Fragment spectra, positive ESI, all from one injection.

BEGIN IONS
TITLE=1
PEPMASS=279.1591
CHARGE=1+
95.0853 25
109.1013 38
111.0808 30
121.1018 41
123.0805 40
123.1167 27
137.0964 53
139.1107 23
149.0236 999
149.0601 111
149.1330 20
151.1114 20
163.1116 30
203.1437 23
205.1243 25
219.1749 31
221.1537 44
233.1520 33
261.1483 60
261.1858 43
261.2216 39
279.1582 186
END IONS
Level 3: C16H22O4 | [M+H]+ | Dibutyl phthalate or isomer | CCCCOC(=O)c1ccccc1C(=O)OCCCC. (Benzenoids / Benzene and substituted derivatives). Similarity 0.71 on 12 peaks. tR 6.3 min.
Peak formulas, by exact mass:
95.0853: C7H11+
109.1013: C8H13+
121.1018: C9H13+
123.0805: C8H11O+
123.1167: C9H15+
137.0964: C9H13O+
149.0236: C8H5O3+
151.1114: C10H15O+
279.1582: C16H23O4+ (precursor)

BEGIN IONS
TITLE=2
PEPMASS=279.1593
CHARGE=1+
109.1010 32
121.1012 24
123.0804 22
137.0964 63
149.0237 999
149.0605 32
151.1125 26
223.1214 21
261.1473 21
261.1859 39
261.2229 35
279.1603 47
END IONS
Formula C16H22O4, ion [M+H]+. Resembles Dibutyl phthalate (CCCCOC(=O)c1ccccc1C(=O)OCCCC) but not peak for peak; possibly an isomer. Compound class: Benzene and substituted derivatives. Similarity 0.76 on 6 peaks. tR 7.3 min.
Peak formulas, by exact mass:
109.1010: C8H13+
121.1012: C9H13+
123.0804: C8H11O+
137.0964: C9H13O+
149.0237: C8H5O3+
279.1603: C16H23O4+ (precursor)

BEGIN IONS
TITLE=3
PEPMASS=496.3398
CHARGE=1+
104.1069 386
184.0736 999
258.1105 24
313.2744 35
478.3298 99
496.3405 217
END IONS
LPC 16:0, C24H50NO7P, [M+H]+; lysophosphatidylcholine by its class-specific fragments. Branching and the place of the chain on the backbone are not determined. tR 16.5 min.
Peak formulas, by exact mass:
104.1069: C5H14NO+
184.0736: C5H15NO4P+
478.3298: C24H49NO6P+ (H2O lost)
496.3405: C24H51NO7P+ (precursor)

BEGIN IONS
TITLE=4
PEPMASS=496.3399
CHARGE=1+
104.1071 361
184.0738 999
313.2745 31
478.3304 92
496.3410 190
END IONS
LPC 16:0, C24H50NO7P, [M+H]+; lysophosphatidylcholine by its class-specific fragments. The spectrum gives chain length, not branching or attachment site. tR 17.6 min.
Peak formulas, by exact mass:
104.1071: C5H14NO+
184.0738: C5H15NO4P+
478.3304: C24H49NO6P+ (H2O lost)
496.3410: C24H51NO7P+ (precursor)

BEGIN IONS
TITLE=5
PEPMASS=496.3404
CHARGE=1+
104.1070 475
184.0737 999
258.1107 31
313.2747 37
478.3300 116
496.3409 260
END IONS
Fragments are those of a lysophosphatidylcholine. Mass fits LPC 16:0, C24H50NO7P, as [M+H]+. tR 18.6 min.
Peak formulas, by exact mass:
104.1070: C5H14NO+
184.0737: C5H15NO4P+
478.3300: C24H49NO6P+ (H2O lost)
496.3409: C24H51NO7P+ (precursor)

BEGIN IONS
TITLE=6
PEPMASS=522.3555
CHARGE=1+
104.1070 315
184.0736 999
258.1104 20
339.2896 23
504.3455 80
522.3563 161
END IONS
Level 3: LPC 18:1 | C26H52NO7P | [M+H]+. The chain is known only by its carbons and double bonds. tR 18.9 min.
Peak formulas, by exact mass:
104.1070: C5H14NO+
184.0736: C5H15NO4P+
504.3455: C26H51NO6P+ (H2O lost)
522.3563: C26H53NO7P+ (precursor)

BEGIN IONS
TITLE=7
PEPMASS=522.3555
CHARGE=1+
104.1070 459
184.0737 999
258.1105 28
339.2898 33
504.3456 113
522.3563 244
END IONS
Fragments are those of a lysophosphatidylcholine. Mass fits LPC 18:1, C26H52NO7P, as [M+H]+. tR 20.0 min.
Peak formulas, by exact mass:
104.1070: C5H14NO+
184.0737: C5H15NO4P+
504.3456: C26H51NO6P+ (H2O lost)
522.3563: C26H53NO7P+ (precursor)

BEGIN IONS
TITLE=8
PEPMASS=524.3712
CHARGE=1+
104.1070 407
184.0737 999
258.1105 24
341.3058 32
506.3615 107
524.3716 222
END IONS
[M+H]+ of LPC 18:0, C26H54NO7P (rule-based lipid annotation). Branching and the place of the chain on the backbone are not determined. tR 21.6 min.
Peak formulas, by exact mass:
104.1070: C5H14NO+
184.0737: C5H15NO4P+
506.3615: C26H53NO6P+ (H2O lost)
524.3716: C26H55NO7P+ (precursor)

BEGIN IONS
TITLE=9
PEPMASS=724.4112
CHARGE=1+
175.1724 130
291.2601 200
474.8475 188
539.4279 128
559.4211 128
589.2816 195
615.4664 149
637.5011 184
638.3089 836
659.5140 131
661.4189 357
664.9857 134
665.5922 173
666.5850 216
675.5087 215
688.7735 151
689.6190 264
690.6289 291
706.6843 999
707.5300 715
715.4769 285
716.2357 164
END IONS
No annotation. tR 21.8 min.

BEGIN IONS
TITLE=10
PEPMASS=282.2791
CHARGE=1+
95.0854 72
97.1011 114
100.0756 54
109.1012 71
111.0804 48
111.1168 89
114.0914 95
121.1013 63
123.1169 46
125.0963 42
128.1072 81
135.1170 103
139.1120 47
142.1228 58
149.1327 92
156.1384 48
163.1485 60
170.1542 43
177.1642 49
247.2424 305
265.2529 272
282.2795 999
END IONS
C18H35NO, seen as [M+H]+: FA 18:1 amide. Compound class: fatty acid amide. tR 25.3 min.
Peak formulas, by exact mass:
95.0854: C7H11+
97.1011: C7H13+
100.0756: C5H10NO+
109.1012: C8H13+
111.0804: C7H11O+
111.1168: C8H15+
114.0914: C6H12NO+
121.1013: C9H13+
123.1169: C9H15+
125.0963: C8H13O+
128.1072: C7H14NO+
135.1170: C10H15+
139.1120: C9H15O+
142.1228: C8H16NO+
149.1327: C11H17+
156.1384: C9H18NO+
170.1542: C10H20NO+
247.2424: C18H31+ (H2O + NH3 lost)
265.2529: C18H33O+ (NH3 lost)
282.2795: C18H36NO+ (precursor)

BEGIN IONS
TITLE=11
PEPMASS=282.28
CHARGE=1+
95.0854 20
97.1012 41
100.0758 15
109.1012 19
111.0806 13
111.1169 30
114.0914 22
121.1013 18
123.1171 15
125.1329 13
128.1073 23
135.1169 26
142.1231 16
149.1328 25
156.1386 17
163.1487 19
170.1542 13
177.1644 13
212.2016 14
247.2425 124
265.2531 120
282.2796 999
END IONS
Lipid FA 18:1 amide (C18H35NO, [M+H]+), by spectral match. (fatty acid amide). tR 26.4 min.
Peak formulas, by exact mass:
95.0854: C7H11+
97.1012: C7H13+
100.0758: C5H10NO+
109.1012: C8H13+
111.0806: C7H11O+
111.1169: C8H15+
114.0914: C6H12NO+
121.1013: C9H13+
123.1171: C9H15+
125.1329: C9H17+
128.1073: C7H14NO+
135.1169: C10H15+
142.1231: C8H16NO+
149.1328: C11H17+
156.1386: C9H18NO+
170.1542: C10H20NO+
212.2016: C13H26NO+ (C5H10 lost)
247.2425: C18H31+ (H2O + NH3 lost)
265.2531: C18H33O+ (NH3 lost)
282.2796: C18H36NO+ (precursor)

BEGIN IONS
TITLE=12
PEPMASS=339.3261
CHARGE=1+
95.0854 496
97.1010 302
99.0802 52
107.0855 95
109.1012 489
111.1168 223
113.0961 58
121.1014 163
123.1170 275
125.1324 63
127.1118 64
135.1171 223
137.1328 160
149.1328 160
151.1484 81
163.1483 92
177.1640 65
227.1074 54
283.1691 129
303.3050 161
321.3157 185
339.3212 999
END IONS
Level 3: C22H42O2 | [M+H]+ | FA 22:1 or isomer. The chain is known only by its carbons and double bonds. Belongs to fatty acid. tR 30.9 min.
Peak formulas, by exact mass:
95.0854: C7H11+
97.1010: C7H13+
99.0802: C6H11O+
107.0855: C8H11+
109.1012: C8H13+
111.1168: C8H15+
113.0961: C7H13O+
121.1014: C9H13+
123.1170: C9H15+
125.1324: C9H17+
127.1118: C8H15O+
135.1171: C10H15+
137.1328: C10H17+
149.1328: C11H17+
151.1484: C11H19+
163.1483: C12H19+
177.1640: C13H21+
303.3050: C22H39+ (2 H2O lost)
321.3157: C22H41O+ (H2O lost)

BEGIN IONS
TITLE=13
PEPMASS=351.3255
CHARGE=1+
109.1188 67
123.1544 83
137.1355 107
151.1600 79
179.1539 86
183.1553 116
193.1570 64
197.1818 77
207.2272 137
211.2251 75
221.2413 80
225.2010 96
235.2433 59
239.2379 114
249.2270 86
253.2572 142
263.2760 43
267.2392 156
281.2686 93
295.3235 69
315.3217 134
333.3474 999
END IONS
Not annotated. tR 35.2 min.

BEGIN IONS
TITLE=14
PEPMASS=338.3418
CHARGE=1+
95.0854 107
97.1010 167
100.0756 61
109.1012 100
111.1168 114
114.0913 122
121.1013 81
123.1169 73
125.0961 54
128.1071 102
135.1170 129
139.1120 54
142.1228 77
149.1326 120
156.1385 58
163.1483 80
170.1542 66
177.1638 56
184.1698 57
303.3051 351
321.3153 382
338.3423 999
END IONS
C22H43NO, seen as [M+H]+: FA 22:1 amide. The chain is known only by its carbons and double bonds. Class: fatty acid amide. tR 37.1 min.
Peak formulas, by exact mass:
97.1010: C7H13+
109.1012: C8H13+
111.1168: C8H15+
114.0913: C6H12NO+
121.1013: C9H13+
123.1169: C9H15+
128.1071: C7H14NO+
135.1170: C10H15+
139.1120: C9H15O+
142.1228: C8H16NO+
149.1326: C11H17+
156.1385: C9H18NO+
163.1483: C12H19+
170.1542: C10H20NO+
177.1638: C13H21+
184.1698: C11H22NO+
303.3051: C22H39+ (H2O + NH3 lost)
321.3153: C22H41O+ (NH3 lost)
338.3423: C22H44NO+ (precursor)

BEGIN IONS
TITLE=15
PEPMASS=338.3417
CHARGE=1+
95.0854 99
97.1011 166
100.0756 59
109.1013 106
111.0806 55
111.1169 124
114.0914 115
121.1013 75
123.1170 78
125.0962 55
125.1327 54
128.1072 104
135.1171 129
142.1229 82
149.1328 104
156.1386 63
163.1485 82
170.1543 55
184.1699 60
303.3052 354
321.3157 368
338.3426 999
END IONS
C22H43NO, seen as [M+H]+: FA 22:1 amide. (fatty acid amide). tR 38.2 min.
Peak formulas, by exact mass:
97.1011: C7H13+
109.1013: C8H13+
111.1169: C8H15+
114.0914: C6H12NO+
121.1013: C9H13+
123.1170: C9H15+
125.1327: C9H17+
128.1072: C7H14NO+
135.1171: C10H15+
142.1229: C8H16NO+
149.1328: C11H17+
156.1386: C9H18NO+
163.1485: C12H19+
170.1543: C10H20NO+
184.1699: C11H22NO+
303.3052: C22H39+ (H2O + NH3 lost)
321.3157: C22H41O+ (NH3 lost)
338.3426: C22H44NO+ (precursor)

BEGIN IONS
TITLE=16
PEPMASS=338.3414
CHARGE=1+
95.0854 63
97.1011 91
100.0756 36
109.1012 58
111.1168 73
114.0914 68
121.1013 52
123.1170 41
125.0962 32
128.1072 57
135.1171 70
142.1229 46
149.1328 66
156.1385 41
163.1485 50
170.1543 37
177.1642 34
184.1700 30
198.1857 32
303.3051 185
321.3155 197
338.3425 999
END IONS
C22H43NO, seen as [M+H]+: FA 22:1 amide. Class: fatty acid amide. tR 39.3 min.
Peak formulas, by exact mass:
97.1011: C7H13+
109.1012: C8H13+
111.1168: C8H15+
114.0914: C6H12NO+
121.1013: C9H13+
123.1170: C9H15+
128.1072: C7H14NO+
135.1171: C10H15+
142.1229: C8H16NO+
149.1328: C11H17+
156.1385: C9H18NO+
163.1485: C12H19+
170.1543: C10H20NO+
177.1642: C13H21+
184.1700: C11H22NO+
198.1857: C12H24NO+
303.3051: C22H39+ (H2O + NH3 lost)
321.3155: C22H41O+ (NH3 lost)
338.3425: C22H44NO+ (precursor)

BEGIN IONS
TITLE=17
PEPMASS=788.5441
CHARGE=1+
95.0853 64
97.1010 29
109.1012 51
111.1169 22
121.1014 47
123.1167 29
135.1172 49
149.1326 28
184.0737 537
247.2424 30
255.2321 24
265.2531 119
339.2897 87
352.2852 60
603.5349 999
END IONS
PS 36:2, C42H78NO10P, [M+H]+; phosphatidylserine by its class-specific fragments. tR 45.2 min.
Peak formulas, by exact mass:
95.0853: C7H11+
109.1012: C8H13+
121.1014: C9H13+
135.1172: C10H15+
265.2531: C18H33O+
339.2897: C21H39O3+
352.2852: C21H38NO3+
603.5349: C39H71O4+

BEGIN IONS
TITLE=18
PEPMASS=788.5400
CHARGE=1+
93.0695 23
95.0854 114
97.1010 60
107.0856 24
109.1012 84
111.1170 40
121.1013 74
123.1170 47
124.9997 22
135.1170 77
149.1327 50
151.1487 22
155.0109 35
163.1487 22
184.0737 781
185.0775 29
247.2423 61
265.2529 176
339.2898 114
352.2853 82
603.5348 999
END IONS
[M+H]+ of PS 36:2, C42H78NO10P (rule-based lipid annotation). tR 47.4 min.
Peak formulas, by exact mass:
95.0854: C7H11+
97.1010: C7H13+
109.1012: C8H13+
111.1170: C8H15+
121.1013: C9H13+
123.1170: C9H15+
135.1170: C10H15+
149.1327: C11H17+
247.2423: C18H31+
265.2529: C18H33O+
339.2898: C21H39O3+
352.2853: C21H38NO3+
603.5348: C39H71O4+

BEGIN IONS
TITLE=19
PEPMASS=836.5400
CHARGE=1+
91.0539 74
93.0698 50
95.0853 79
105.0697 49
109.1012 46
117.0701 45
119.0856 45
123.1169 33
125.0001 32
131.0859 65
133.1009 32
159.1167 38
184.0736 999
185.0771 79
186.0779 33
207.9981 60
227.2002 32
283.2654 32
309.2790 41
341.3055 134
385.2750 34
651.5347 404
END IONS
Lipid: PS 40:6 (C46H78NO10P, [M+H]+). tR 50.7 min.
Peak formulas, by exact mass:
91.0539: C7H7+
93.0698: C7H9+
95.0853: C7H11+
105.0697: C8H9+
109.1012: C8H13+
117.0701: C9H9+
119.0856: C9H11+
131.0859: C10H11+
309.2790: C20H37O2+
341.3055: C21H41O3+

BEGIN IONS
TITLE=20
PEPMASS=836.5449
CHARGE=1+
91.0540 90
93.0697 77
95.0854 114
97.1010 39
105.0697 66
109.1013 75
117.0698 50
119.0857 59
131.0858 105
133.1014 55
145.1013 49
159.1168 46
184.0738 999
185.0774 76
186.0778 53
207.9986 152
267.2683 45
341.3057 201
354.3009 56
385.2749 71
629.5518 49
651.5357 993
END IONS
Fragments are those of a phosphatidylserine. Mass fits PS 40:6, C46H78NO10P, as [M+H]+. Only the total of carbons and double bonds is known. tR 51.7 min.
Peak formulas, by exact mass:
91.0540: C7H7+
93.0697: C7H9+
95.0854: C7H11+
105.0697: C8H9+
109.1013: C8H13+
117.0698: C9H9+
119.0857: C9H11+
131.0858: C10H11+
133.1014: C10H13+
145.1013: C11H13+
159.1168: C12H15+
267.2683: C18H35O+
341.3057: C21H41O3+
354.3009: C21H40NO3+
385.2749: C25H37O3+
629.5518: C41H73O4+

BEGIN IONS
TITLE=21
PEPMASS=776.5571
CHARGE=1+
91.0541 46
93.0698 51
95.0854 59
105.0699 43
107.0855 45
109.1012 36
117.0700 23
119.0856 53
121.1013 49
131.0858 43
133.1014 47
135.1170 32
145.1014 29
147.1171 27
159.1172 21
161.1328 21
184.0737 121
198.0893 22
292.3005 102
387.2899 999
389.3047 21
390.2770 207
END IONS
C45H78NO7P, seen as [M+H]+: PE O-40:7. Compound class: ether phosphatidylethanolamine. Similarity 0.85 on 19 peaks. tR 56.1 min.
Peak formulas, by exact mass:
91.0541: C7H7+
93.0698: C7H9+
95.0854: C7H11+
105.0699: C8H9+
107.0855: C8H11+
109.1012: C8H13+
117.0700: C9H9+
119.0856: C9H11+
121.1013: C9H13+
131.0858: C10H11+
133.1014: C10H13+
135.1170: C10H15+
145.1014: C11H13+
147.1171: C11H15+
159.1172: C12H15+
161.1328: C12H17+
184.0737: C5H15NO4P+
292.3005: C20H38N+
387.2899: C25H39O3+
390.2770: C20H41NO4P+

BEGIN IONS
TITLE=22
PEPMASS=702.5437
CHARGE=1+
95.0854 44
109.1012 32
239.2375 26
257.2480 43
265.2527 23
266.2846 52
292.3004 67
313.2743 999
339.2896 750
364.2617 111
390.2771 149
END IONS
C39H76NO7P, seen as [M+H]+: PE O-34:2. (ether phosphatidylethanolamine). tR 57.8 min.
Peak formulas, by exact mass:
95.0854: C7H11+
109.1012: C8H13+
239.2375: C16H31O+
257.2480: C16H33O2+
265.2527: C18H33O+
266.2846: C18H36N+
292.3004: C20H38N+
313.2743: C19H37O3+
339.2896: C21H39O3+
390.2771: C20H41NO4P+

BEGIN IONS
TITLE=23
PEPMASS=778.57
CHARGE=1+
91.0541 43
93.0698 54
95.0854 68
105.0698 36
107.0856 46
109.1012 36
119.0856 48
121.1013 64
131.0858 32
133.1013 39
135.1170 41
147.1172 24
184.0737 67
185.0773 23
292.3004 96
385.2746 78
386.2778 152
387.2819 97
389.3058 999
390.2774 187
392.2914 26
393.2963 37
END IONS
Level 3: C45H80NO7P | [M+H]+ | PE O-40:6 or isomer. Class: ether phosphatidylethanolamine. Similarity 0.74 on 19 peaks. tR 57.8 min.
Peak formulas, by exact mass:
91.0541: C7H7+
93.0698: C7H9+
95.0854: C7H11+
107.0856: C8H11+
109.1012: C8H13+
119.0856: C9H11+
121.1013: C9H13+
135.1170: C10H15+
184.0737: C5H15NO4P+
292.3004: C20H38N+
385.2746: C25H37O3+
389.3058: C25H41O3+

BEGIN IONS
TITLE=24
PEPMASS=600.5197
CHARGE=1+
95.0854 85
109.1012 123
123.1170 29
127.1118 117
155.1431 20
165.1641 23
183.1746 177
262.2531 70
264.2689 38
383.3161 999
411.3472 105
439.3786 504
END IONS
[M+NH4]+ of TG 32:0, C35H66O6 (rule-based lipid annotation). Sum composition; the individual chains are not resolved. tR 60.4 min.
Peak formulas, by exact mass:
95.0854: C7H11+
109.1012: C8H13+
127.1118: C8H15O+
183.1746: C12H23O+
262.2531: C18H32N+
383.3161: C23H43O4+
411.3472: C25H47O4+
439.3786: C27H51O4+

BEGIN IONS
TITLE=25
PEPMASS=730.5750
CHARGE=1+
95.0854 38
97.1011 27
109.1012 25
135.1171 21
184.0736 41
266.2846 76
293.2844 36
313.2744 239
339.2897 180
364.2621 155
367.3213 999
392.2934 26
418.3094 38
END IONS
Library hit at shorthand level: PE O-36:2 | C41H80NO7P | [M+H]+. Sum composition; the individual chains are not resolved. Class: ether phosphatidylethanolamine. tR 60.6 min.
Peak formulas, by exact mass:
95.0854: C7H11+
97.1011: C7H13+
109.1012: C8H13+
135.1171: C10H15+
184.0736: C5H15NO4P+
266.2846: C18H36N+
293.2844: C20H37O+
313.2744: C19H37O3+
339.2897: C21H39O3+
367.3213: C23H43O3+
418.3094: C22H45NO4P+

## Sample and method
Species: Homo sapiens
MS platform: LTQ Orbitrap Velos
Study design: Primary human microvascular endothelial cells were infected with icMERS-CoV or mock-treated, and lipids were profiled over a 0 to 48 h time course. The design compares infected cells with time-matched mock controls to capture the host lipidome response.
Time: 36 h
Treatment: mock infection
Method: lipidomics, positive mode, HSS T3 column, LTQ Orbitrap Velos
Extract: MPLEx chloroform phase (lipids)
Material: primary human microvascular endothelial cells
Study: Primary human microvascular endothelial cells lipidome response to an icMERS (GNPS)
Keywords: omics, lipidomics, MERS-CoV
